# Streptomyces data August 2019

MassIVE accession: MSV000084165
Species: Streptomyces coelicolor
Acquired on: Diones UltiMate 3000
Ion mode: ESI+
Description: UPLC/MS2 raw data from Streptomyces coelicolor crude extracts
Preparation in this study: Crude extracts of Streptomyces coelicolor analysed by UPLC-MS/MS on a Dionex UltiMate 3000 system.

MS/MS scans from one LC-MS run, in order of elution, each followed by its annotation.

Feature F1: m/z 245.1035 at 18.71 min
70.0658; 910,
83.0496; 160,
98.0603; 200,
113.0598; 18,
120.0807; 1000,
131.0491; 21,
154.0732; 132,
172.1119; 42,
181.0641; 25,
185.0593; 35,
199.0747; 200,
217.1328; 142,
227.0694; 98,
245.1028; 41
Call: Ion C12H13N4O2+; neutral C12H12N4O2, RDBE 9; structure open.

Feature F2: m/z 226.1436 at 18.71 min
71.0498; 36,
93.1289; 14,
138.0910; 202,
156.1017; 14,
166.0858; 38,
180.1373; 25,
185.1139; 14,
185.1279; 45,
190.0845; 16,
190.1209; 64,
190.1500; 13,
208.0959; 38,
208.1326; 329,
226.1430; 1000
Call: Fragment formulas: 208.1326 C12H18NO2+, 190.1209 C12H16NO+, 180.1373 C11H18NO+, 166.0858 C9H12NO2+, 138.0910 C8H12NO+, 71.0498 C4H7O+. C12H20NO3+; most likely C12H19NO3 as [M+H]+. No structure assigned.

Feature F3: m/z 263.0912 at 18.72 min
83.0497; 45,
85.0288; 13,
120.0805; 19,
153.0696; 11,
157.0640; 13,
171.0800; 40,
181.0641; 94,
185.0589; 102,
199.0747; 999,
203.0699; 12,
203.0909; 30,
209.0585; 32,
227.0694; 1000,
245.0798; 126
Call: Composition C14H15O5+; not identified further.

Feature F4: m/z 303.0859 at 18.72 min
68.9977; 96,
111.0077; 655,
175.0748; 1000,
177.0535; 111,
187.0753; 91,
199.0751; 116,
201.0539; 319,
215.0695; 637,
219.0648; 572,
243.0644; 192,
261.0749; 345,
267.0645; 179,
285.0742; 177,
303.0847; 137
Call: C16H15O6+; most likely C16H14O6 as [M+H]+. No structure assigned.
Chance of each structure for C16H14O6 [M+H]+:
  CC1(O)CC(=O)c2c(Cc3cc(O)cc(=O)o3)cccc2O1: 0.26
  Mutactin, Cc1cc(O)c2c(c1-c1cc(=O)cc(O)o1)CC(O)CC2=O: 0.11
  CC1(O)CC(=O)c2c(O)cccc2C1c1cc(O)cc(=O)o1: 0.11
  not listed: 0.52

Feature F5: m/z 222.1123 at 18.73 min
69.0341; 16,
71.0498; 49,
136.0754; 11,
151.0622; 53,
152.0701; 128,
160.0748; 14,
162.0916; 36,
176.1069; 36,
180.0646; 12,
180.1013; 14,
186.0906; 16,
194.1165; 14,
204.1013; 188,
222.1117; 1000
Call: C12H16NO3+; most likely C12H15NO3 as [M+H]+. No structure assigned.
Chance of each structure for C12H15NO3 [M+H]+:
  8-butanoyl-1,2,5,6-tetrahydroindolizine-3,7-dione, CCCC(=O)C1=C2CCC(=O)N2CCC1=O: 0.05
  1-(6-amino-2,3-dihydro-1,4-benzodioxin-7-yl)butan-1-one, CCCC(=O)c1cc2c(cc1N)OCCO2: 0.05
  not listed: 0.90

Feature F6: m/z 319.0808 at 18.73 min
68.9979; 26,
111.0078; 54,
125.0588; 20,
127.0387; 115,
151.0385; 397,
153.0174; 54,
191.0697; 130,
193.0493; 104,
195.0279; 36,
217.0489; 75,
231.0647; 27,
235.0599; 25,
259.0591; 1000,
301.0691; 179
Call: Octoketide 4b, C16H14O7, [M+H]+, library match (level 2). SMILES Cc1cc(O)cc2c1C(=O)CC(O)(Cc1cc(=O)cc(O)o1)O2 Stereochemistry is not determined. (Organoheterocyclic compounds > Benzopyrans)

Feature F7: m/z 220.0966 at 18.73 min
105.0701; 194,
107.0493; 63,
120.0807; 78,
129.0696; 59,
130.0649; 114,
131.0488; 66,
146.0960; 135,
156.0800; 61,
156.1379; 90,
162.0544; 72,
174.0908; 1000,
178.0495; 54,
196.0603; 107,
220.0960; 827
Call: Composition C12H14NO3+; not identified further.

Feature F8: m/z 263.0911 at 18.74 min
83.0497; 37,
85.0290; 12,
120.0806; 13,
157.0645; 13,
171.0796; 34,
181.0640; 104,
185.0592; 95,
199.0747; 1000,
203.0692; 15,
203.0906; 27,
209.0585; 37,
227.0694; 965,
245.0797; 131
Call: Composition C14H15O5+; not identified further.
